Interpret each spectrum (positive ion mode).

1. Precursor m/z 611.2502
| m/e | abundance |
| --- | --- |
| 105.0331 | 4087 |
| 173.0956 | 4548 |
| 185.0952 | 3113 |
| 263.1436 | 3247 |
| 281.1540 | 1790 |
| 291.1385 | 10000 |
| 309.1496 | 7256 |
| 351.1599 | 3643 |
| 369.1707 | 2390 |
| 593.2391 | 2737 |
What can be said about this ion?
Ion C33H39O11+, likely [M+H]+ of C33H38O11; structure open. Elutes at 2.6 min.
Fragment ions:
  593.2391 C33H37O10+ (H2O lost)
  351.1599 C22H23O4+
  291.1385 C20H19O2+
  281.1540 C19H21O2+
  263.1436 C19H19O+
  185.0952 C13H13O+
  173.0956 C12H13O+
  105.0331 C7H5O+

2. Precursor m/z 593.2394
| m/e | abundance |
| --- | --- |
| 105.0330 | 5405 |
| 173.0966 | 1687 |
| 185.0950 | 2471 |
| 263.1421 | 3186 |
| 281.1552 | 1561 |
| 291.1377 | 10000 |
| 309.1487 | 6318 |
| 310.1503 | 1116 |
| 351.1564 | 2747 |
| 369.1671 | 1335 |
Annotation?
The ion is C33H37O10+. Elutes at 2.6 min.
Fragment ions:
  369.1671 C22H25O5+
  309.1487 C20H21O3+
  291.1377 C20H19O2+
  263.1421 C19H19O+
  185.0950 C13H13O+
  173.0966 C12H13O+
  105.0330 C7H5O+

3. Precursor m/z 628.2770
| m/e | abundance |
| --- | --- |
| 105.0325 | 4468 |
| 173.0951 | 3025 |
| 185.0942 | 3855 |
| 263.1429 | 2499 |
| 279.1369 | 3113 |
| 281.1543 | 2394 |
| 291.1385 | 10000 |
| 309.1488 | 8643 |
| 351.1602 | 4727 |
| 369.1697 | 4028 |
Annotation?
Ion C33H42NO11+, likely [M+NH4]+ of C33H38O11; structure open. Elutes at 2.6 min.
Fragment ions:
  369.1697 C22H25O5+
  309.1488 C20H21O3+
  291.1385 C20H19O2+
  281.1543 C19H21O2+
  279.1369 C19H19O2+
  263.1429 C19H19O+
  173.0951 C12H13O+
  105.0325 C7H5O+

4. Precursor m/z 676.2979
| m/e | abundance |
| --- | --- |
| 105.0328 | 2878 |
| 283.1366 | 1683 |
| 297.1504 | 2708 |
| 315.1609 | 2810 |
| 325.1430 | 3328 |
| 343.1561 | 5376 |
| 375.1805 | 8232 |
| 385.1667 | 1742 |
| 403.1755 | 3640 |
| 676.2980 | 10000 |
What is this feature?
The ion is C34H46NO13+. Elutes at 2.6 min.
Fragment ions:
  676.2980 C34H46NO13+ precursor
  403.1755 C22H27O7+
  375.1805 C21H27O6+
  343.1561 C23H21NO2+•
  325.1430 C20H21O4+
  315.1609 C22H21NO+•
  297.1504 C22H19N+•
  105.0328 C7H5O+

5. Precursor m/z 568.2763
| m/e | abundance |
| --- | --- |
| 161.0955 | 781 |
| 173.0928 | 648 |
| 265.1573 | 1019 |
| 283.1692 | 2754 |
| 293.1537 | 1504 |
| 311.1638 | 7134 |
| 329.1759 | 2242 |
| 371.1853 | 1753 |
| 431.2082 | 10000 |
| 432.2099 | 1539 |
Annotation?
The ion is C28H42NO11+. Elutes at 2.6 min.
Fragment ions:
  431.2082 C27H29NO4+•
  371.1853 C22H27O5+ (C6H15NO6 lost)
  311.1638 C20H23O3+
  293.1537 C20H21O2+
  283.1692 C19H23O2+
  265.1573 C19H21O+
  161.0955 C11H13O+

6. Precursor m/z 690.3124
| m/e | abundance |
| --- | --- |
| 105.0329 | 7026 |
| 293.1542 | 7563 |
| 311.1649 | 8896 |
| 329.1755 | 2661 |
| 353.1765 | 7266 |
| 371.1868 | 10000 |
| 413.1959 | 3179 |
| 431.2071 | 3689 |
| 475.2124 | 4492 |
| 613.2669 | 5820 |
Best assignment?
The ion is C35H48NO13+. Elutes at 2.6 min.
Fragment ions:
  431.2071 C24H31O7+
  413.1959 C24H29O6+
  371.1868 C25H25NO2+•
  353.1765 C25H23NO+•
  329.1755 C20H25O4+
  311.1649 C20H23O3+
  293.1542 C20H21O2+
  105.0329 C7H5O+

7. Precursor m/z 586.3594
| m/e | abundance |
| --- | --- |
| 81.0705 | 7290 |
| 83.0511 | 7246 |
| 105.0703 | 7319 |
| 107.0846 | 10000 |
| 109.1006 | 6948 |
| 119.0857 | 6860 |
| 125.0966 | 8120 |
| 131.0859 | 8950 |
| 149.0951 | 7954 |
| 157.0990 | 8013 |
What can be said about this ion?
Ion C30H52NO10+, likely [M+NH4]+ of C30H48O10; structure open. Elutes at 2.6 min.
Fragment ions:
  149.0951 C10H13O+
  131.0859 C10H11+
  125.0966 C8H13O+
  119.0857 C9H11+
  109.1006 C8H13+
  107.0846 C8H11+
  105.0703 C8H9+
  81.0705 C6H9+

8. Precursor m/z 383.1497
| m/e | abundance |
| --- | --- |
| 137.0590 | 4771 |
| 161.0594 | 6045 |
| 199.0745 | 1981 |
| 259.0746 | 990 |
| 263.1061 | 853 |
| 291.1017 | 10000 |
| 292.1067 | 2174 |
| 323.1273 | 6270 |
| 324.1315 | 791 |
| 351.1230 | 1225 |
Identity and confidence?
The ion is C22H23O6+. Elutes at 2.8 min.
Fragment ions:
  351.1230 C21H19O5+ (CH4O lost)
  323.1273 C20H19O4+ (C2H4O2 lost)
  291.1017 C19H15O3+ (C3H8O3 lost)
  263.1061 C18H15O2+ (C4H8O4 lost)
  199.0745 C13H11O2+ (C9H12O4 lost)
  161.0594 C10H9O2+
  137.0590 C8H9O2+

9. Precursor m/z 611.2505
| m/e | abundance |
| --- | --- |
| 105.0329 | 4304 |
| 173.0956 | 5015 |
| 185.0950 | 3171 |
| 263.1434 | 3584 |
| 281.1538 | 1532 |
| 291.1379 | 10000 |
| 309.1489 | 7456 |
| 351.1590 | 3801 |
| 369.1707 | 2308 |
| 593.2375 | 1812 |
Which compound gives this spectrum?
Ion C33H39O11+, likely [M+H]+ of C33H38O11; structure open. Elutes at 2.8 min.
Fragment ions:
  593.2375 C33H37O10+ (H2O lost)
  351.1590 C22H23O4+
  309.1489 C20H21O3+
  291.1379 C20H19O2+
  281.1538 C19H21O2+
  263.1434 C19H19O+
  185.0950 C13H13O+
  173.0956 C12H13O+
  105.0329 C7H5O+

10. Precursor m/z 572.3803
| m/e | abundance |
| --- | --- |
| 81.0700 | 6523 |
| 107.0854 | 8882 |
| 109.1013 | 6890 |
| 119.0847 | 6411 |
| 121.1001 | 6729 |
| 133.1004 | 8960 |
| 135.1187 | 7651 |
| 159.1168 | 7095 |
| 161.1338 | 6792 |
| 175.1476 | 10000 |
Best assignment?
Ion C30H54NO9+, likely [M+NH4]+ of C30H50O9; structure open. Elutes at 2.9 min.
Fragment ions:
  175.1476 C13H19+
  159.1168 C12H15+
  119.0847 C9H11+
  109.1013 C8H13+
  107.0854 C8H11+
  81.0700 C6H9+

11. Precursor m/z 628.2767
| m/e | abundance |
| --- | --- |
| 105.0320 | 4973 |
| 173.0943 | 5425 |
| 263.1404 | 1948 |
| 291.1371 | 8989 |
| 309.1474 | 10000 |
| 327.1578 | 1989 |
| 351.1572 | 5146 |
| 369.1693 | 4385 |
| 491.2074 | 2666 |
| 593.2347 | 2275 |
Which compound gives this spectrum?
The ion is C33H42NO11+. Elutes at 2.9 min.
Fragment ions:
  593.2347 C33H37O10+ (H2O + NH3 lost)
  369.1693 C22H25O5+
  351.1572 C22H23O4+
  327.1578 C20H23O4+
  309.1474 C20H21O3+
  291.1371 C20H19O2+

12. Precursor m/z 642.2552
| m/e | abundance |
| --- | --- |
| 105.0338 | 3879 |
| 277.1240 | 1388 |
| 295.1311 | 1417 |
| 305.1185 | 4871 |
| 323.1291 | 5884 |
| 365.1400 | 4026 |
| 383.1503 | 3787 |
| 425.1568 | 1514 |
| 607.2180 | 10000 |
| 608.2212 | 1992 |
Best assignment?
The ion is C33H40NO12+. Elutes at 2.9 min.
Fragment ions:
  607.2180 C33H35O11+ (H2O + NH3 lost)
  425.1568 C24H25O7+
  383.1503 C25H21NO3+•
  323.1291 C23H17NO+•
  305.1185 C23H15N+•
  295.1311 C19H19O3+
  105.0338 C7H5O+

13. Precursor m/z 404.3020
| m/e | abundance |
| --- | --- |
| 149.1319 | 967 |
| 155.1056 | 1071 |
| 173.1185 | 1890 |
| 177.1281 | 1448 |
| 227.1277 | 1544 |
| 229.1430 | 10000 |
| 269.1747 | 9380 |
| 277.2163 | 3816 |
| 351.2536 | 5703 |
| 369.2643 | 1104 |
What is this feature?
Ion C21H42NO6+, likely [M+NH4]+ of C21H38O6; structure open. Elutes at 2.9 min.
Fragment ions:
  369.2643 C21H37O5+ (H2O + NH3 lost)
  351.2536 C21H35O4+ (2 H2O + NH3 lost)
  277.2163 C18H29O2+ (C3H13NO4 lost)
  229.1430 C12H21O4+ (C9H21NO2 lost)
  173.1185 C12H15N+•
  155.1056 C9H15O2+
  149.1319 C11H17+

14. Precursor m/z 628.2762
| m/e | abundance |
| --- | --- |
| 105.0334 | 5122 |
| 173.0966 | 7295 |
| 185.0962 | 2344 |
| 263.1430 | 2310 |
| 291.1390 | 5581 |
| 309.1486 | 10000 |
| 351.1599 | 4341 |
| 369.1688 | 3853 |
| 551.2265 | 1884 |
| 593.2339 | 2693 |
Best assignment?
Ion C33H42NO11+, likely [M+NH4]+ of C33H38O11; structure open. Elutes at 2.9 min.
Fragment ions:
  593.2339 C33H37O10+ (H2O + NH3 lost)
  551.2265 C31H35O9+ (C2H7NO2 lost)
  369.1688 C22H25O5+
  351.1599 C22H23O4+
  309.1486 C20H21O3+
  263.1430 C19H19O+
  185.0962 C13H13O+
  173.0966 C12H13O+
  105.0334 C7H5O+

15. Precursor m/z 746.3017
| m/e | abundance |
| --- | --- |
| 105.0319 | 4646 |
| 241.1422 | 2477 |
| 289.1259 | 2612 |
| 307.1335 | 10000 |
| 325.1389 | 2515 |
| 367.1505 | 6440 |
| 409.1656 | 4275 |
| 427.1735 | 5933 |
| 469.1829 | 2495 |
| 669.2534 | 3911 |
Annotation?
The ion is C37H48NO15+. Elutes at 3.0 min.
Fragment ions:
  669.2534 C35H41O13+ (C2H7NO2 lost)
  469.1829 C26H29O8+
  427.1735 C24H27O7+
  409.1656 C27H23NO3+•
  307.1335 C20H19O3+
  241.1422 C13H21O4+

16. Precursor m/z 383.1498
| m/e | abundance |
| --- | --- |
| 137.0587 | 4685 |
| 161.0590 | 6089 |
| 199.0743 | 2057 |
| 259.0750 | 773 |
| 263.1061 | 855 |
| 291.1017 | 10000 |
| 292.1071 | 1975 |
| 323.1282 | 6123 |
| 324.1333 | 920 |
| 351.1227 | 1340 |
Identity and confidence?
The ion is C22H23O6+. Elutes at 3.0 min.
Fragment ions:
  351.1227 C21H19O5+ (CH4O lost)
  323.1282 C20H19O4+ (C2H4O2 lost)
  291.1017 C19H15O3+ (C3H8O3 lost)
  263.1061 C18H15O2+ (C4H8O4 lost)
  199.0743 C13H11O2+ (C9H12O4 lost)
  161.0590 C10H9O2+
  137.0587 C8H9O2+

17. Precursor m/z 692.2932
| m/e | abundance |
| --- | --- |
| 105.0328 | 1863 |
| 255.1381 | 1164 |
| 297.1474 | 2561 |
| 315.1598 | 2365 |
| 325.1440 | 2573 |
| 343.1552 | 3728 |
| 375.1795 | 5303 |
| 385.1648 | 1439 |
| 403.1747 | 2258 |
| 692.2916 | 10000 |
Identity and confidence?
The ion is C34H46NO14+. Elutes at 3.0 min.
Fragment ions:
  692.2916 C34H46NO14+ precursor
  403.1747 C22H27O7+
  385.1648 C22H25O6+
  375.1795 C21H27O6+
  343.1552 C23H21NO2+•
  325.1440 C20H21O4+
  315.1598 C19H23O4+
  297.1474 C19H21O3+
  255.1381 C17H19O2+
  105.0328 C7H5O+

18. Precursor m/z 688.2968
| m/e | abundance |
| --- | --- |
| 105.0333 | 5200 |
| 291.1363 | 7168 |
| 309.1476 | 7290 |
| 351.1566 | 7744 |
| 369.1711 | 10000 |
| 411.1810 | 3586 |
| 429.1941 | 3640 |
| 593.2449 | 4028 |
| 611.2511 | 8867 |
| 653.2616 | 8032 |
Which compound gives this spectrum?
The ion is C35H46NO13+. Elutes at 3.1 min.
Fragment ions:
  593.2449 C29H39NO12+•
  429.1941 C17H33O12+
  411.1810 C24H27O6+
  369.1711 C25H23NO2+•
  351.1566 C22H23O4+
  309.1476 C20H21O3+
  291.1363 C20H19O2+
  105.0333 C7H5O+

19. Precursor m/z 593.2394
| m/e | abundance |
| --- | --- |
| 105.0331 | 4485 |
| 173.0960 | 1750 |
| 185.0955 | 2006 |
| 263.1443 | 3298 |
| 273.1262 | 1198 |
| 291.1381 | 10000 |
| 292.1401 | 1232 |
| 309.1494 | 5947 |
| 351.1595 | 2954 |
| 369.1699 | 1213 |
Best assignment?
The ion is C33H37O10+. Elutes at 3.1 min.
Fragment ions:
  369.1699 C22H25O5+
  351.1595 C22H23O4+
  291.1381 C20H19O2+
  273.1262 C20H17O+
  185.0955 C13H13O+
  173.0960 C12H13O+
  105.0331 C7H5O+

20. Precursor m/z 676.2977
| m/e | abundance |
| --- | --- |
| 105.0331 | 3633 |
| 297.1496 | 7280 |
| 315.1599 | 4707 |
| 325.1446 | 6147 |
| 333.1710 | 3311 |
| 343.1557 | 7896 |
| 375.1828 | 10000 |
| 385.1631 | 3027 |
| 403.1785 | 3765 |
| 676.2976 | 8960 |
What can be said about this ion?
The ion is C34H46NO13+. Elutes at 3.1 min.
Fragment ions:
  676.2976 C34H46NO13+ precursor
  403.1785 C15H31O12+
  385.1631 C22H25O6+
  375.1828 C24H25NO3+•
  343.1557 C23H21NO2+•
  333.1710 C22H23NO2+•
  325.1446 C23H19NO+•
  315.1599 C19H23O4+
  297.1496 C22H19N+•
  105.0331 C7H5O+

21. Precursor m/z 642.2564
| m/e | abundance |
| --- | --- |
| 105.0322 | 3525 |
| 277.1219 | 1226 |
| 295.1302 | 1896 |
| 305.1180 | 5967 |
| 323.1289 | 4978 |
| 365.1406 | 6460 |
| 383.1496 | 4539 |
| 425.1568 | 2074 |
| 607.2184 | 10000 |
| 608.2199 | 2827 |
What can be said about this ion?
The ion is C33H40NO12+. Elutes at 3.1 min.
Fragment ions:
  607.2184 C33H35O11+ (H2O + NH3 lost)
  425.1568 C24H25O7+
  383.1496 C22H23O6+
  323.1289 C23H17NO+•
  305.1180 C20H17O3+
  277.1219 C19H17O2+

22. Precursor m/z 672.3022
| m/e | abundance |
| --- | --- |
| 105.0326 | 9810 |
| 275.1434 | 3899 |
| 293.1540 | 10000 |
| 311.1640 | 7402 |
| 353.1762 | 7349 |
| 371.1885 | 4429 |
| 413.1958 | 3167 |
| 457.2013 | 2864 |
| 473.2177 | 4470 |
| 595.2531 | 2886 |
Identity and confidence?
The ion is C35H46NO12+. Elutes at 3.2 min.
Fragment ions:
  595.2531 C33H39O10+ (C2H7NO2 lost)
  473.2177 C26H33O8+ (C9H13NO4 lost)
  413.1958 C24H29O6+
  371.1885 C15H31O10+
  353.1762 C25H23NO+•
  311.1640 C20H23O3+
  293.1540 C20H21O2+
  275.1434 C20H19O+
  105.0326 C7H5O+

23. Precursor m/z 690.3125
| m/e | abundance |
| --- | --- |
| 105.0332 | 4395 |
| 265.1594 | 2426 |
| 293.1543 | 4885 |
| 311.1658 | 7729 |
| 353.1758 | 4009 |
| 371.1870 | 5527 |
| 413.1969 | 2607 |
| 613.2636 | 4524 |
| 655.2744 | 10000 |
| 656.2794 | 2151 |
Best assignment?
The ion is C35H48NO13+. Elutes at 3.2 min.
Fragment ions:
  655.2744 C35H43O12+ (H2O + NH3 lost)
  613.2636 C33H41O11+ (C2H7NO2 lost)
  413.1969 C24H29O6+
  371.1870 C25H25NO2+•
  353.1758 C25H23NO+•
  311.1658 C23H21N+•
  293.1543 C20H21O2+
  105.0332 C7H5O+

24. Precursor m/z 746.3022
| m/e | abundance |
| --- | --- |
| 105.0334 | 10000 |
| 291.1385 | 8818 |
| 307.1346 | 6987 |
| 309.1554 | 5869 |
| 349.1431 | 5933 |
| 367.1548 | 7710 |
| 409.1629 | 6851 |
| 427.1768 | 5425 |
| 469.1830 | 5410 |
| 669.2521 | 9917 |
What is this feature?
The ion is C37H48NO15+. Elutes at 3.3 min.
Fragment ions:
  669.2521 C35H41O13+ (C2H7NO2 lost)
  469.1830 C26H29O8+
  427.1768 C27H25NO4+•
  409.1629 C24H25O6+
  367.1548 C22H23O5+
  349.1431 C22H21O4+
  309.1554 C16H23NO5+•
  307.1346 C23H17N+•
  291.1385 C20H19O2+
  105.0334 C7H5O+

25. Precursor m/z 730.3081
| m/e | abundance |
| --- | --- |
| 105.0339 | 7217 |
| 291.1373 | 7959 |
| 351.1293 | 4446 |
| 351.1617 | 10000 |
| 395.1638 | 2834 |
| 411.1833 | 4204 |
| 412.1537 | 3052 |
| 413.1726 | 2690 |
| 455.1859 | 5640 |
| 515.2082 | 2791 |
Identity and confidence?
The ion is C37H48NO14+. Elutes at 3.3 min.
Fragment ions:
  413.1726 C27H25O4+
  411.1833 C17H31O11+
  395.1638 C27H23O3+
  351.1617 C25H21NO+•
  351.1293 C14H23O10+
  291.1373 C20H19O2+
  105.0339 C7H5O+

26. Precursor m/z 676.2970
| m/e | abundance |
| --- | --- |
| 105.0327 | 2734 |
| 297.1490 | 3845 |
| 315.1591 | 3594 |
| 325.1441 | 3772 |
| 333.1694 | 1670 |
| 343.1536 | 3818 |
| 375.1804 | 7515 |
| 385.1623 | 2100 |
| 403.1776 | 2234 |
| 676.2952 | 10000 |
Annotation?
The ion is C34H46NO13+. Elutes at 3.3 min.
Fragment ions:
  676.2952 C34H46NO13+ precursor
  403.1776 C25H25NO4+•
  385.1623 C22H25O6+
  375.1804 C21H27O6+
  343.1536 C20H23O5+
  333.1694 C19H25O5+
  325.1441 C20H21O4+
  315.1591 C19H23O4+
  297.1490 C19H21O3+
  105.0327 C7H5O+

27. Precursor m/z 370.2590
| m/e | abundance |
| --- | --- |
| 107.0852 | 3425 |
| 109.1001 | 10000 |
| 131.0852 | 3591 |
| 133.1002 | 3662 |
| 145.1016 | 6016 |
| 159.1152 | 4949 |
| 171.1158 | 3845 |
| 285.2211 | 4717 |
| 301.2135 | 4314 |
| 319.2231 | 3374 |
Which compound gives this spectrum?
The ion is C20H36NO5+. Another ion of the same compound would help confirm this. Elutes at 3.4 min.
Fragment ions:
  171.1158 C13H15+ (C7H21NO5 lost)
  145.1016 C11H13+
  131.0852 C10H11+
  109.1001 C8H13+
  107.0852 C8H11+

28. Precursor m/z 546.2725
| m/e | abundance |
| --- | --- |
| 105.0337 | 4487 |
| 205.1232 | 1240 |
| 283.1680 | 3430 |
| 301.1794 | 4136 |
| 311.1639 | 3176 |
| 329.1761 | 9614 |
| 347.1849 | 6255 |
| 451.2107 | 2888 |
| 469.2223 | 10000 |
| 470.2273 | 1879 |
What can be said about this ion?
Ion C29H40NO9+, likely [M+NH4]+ of C29H36O9; structure open. Elutes at 3.4 min.
Fragment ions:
  469.2223 C27H33O7+ (C2H7NO2 lost)
  451.2107 C27H31O6+ (C2H9NO3 lost)
  347.1849 C20H27O5+ (C9H13NO4 lost)
  311.1639 C20H23O3+
  301.1794 C19H25O3+
  283.1680 C19H23O2+
  105.0337 C7H5O+

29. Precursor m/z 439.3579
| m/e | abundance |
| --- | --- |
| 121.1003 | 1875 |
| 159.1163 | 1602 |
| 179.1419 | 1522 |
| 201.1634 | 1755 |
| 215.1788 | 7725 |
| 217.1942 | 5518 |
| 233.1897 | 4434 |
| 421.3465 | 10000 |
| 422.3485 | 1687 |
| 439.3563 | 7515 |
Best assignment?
The ion is C30H47O2+. Elutes at 3.4 min.
Fragment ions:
  439.3563 C30H47O2+ precursor
  421.3465 C30H45O+ (H2O lost)
  233.1897 C16H25O+
  217.1942 C16H25+
  215.1788 C16H23+
  201.1634 C15H21+
  179.1419 C12H19O+
  159.1163 C12H15+

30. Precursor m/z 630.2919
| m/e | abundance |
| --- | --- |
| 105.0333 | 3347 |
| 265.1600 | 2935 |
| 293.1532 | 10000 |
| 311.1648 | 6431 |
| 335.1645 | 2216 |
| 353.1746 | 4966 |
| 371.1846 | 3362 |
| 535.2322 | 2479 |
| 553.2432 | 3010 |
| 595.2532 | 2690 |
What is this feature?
Ion C33H44NO11+, likely [M+NH4]+ of C33H40O11; structure open. Elutes at 3.4 min.
Fragment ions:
  595.2532 C33H39O10+ (H2O + NH3 lost)
  553.2432 C31H37O9+ (C2H7NO2 lost)
  535.2322 C31H35O8+ (C2H9NO3 lost)
  371.1846 C22H27O5+
  353.1746 C22H25O4+
  335.1645 C22H23O3+
  311.1648 C20H23O3+
  293.1532 C20H21O2+
  105.0333 C7H5O+

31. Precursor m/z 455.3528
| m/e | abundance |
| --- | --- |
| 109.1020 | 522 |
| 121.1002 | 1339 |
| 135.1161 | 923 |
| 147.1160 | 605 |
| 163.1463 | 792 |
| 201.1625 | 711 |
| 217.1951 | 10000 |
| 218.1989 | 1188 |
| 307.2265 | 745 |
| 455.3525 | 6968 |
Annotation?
The ion is C30H47O3+. Elutes at 3.4 min.
Fragment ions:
  455.3525 C30H47O3+ precursor
  307.2265 C19H31O3+ (C11H16 lost)
  217.1951 C16H25+
  201.1625 C15H21+
  147.1160 C11H15+
  135.1161 C10H15+

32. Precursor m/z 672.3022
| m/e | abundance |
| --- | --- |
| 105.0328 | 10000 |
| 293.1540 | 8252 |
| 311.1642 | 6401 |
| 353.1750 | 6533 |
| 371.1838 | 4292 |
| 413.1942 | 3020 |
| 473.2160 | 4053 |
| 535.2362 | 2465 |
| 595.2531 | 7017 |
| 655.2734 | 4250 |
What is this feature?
The ion is C35H46NO12+. Elutes at 3.5 min.
Fragment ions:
  655.2734 C35H43O12+ (NH3 lost)
  595.2531 C33H39O10+ (C2H7NO2 lost)
  535.2362 C34H33NO5+•
  473.2160 C26H33O8+ (C9H13NO4 lost)
  413.1942 C24H29O6+
  371.1838 C22H27O5+
  353.1750 C22H25O4+
  311.1642 C20H23O3+
  293.1540 C20H21O2+
  105.0328 C7H5O+

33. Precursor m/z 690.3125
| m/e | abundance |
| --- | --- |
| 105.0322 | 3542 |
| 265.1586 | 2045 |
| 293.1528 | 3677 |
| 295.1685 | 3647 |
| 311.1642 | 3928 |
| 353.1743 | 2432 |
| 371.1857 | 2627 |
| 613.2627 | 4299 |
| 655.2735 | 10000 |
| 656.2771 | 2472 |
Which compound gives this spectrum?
Ion C35H48NO13+, likely [M+NH4]+ of C35H44O13; structure open. Elutes at 3.5 min.
Fragment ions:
  655.2735 C35H43O12+ (H2O + NH3 lost)
  613.2627 C33H41O11+ (C2H7NO2 lost)
  371.1857 C22H27O5+
  353.1743 C22H25O4+
  311.1642 C20H23O3+
  295.1685 C20H23O2+
  293.1528 C20H21O2+
  265.1586 C19H21O+
  105.0322 C7H5O+

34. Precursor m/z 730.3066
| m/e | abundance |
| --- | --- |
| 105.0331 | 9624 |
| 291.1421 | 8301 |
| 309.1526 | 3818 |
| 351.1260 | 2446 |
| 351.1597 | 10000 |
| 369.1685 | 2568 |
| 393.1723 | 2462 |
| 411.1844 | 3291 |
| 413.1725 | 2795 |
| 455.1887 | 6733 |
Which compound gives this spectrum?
The ion is C37H48NO14+. Elutes at 3.5 min.
Fragment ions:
  455.1887 C22H31O10+
  413.1725 C27H25O4+
  411.1844 C17H31O11+
  393.1723 C27H23NO2+•
  369.1685 C22H25O5+
  351.1597 C22H23O4+
  351.1260 C14H23O10+
  309.1526 C13H25O8+
  291.1421 C13H23O7+
  105.0331 C7H5O+

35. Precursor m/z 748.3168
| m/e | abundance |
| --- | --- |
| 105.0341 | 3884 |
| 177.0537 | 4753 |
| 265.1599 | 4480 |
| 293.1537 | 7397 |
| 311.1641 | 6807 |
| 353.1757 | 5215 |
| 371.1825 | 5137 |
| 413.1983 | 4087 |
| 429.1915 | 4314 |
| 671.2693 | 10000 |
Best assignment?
The ion is C37H50NO15+. Elutes at 3.5 min.
Fragment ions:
  671.2693 C35H43O13+ (C2H7NO2 lost)
  429.1915 C24H29O7+
  413.1983 C27H27NO3+•
  353.1757 C25H23NO+•
  311.1641 C20H23O3+
  293.1537 C20H21O2+
  177.0537 C10H9O3+
  105.0341 C7H5O+

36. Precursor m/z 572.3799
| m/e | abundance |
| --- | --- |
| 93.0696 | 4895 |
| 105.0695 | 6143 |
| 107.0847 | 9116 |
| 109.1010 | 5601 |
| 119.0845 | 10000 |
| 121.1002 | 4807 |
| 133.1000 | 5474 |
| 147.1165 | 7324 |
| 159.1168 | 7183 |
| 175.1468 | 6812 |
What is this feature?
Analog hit: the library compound | C=C1C(OC2OC(CO)C(O)C(O)C2O)CC2C(C)(C)C(O)CCC2(C)C1CCC(C)=CCO | [M+NH4]+ | delta +70.0419 | +C4H6O. (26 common, 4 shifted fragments) That gives C30H50O9 ([M+NH4]+). Treat the relationship as a lead only. Elutes at 3.6 min.
Fragment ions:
  175.1468 C13H19+
  159.1168 C12H15+
  147.1165 C11H15+
  119.0845 C9H11+
  109.1010 C8H13+
  107.0847 C8H11+
  105.0695 C8H9+
  93.0696 C7H9+

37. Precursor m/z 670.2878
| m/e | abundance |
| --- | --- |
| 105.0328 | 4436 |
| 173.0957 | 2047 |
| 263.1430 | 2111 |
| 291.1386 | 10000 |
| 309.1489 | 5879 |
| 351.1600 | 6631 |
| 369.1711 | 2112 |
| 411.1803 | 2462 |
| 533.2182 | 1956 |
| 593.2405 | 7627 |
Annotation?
The ion is C35H44NO12+. Elutes at 3.7 min.
Fragment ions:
  411.1803 C24H27O6+
  369.1711 C25H23NO2+•
  351.1600 C25H21NO+•
  309.1489 C20H21O3+
  291.1386 C20H19O2+
  263.1430 C19H19O+
  173.0957 C12H13O+
  105.0328 C7H5O+

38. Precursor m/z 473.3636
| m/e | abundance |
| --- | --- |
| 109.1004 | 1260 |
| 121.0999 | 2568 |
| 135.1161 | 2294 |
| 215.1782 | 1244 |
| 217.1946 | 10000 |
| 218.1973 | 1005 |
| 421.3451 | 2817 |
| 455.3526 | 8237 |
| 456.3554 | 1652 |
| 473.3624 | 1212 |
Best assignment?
The ion is C30H49O4+. Elutes at 3.7 min.
Fragment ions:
  473.3624 C30H49O4+ precursor
  455.3526 C30H47O3+ (H2O lost)
  217.1946 C16H25+
  215.1782 C16H23+
  135.1161 C10H15+
  109.1004 C8H13+

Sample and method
Organism: Euphorbia segetalis
Mass spectrometer: Maxis II q-TOF
Preparation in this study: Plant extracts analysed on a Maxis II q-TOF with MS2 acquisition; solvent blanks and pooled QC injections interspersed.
Data set: Various plant parts
Keywords: Euphorbia, LC-MS
MassIVE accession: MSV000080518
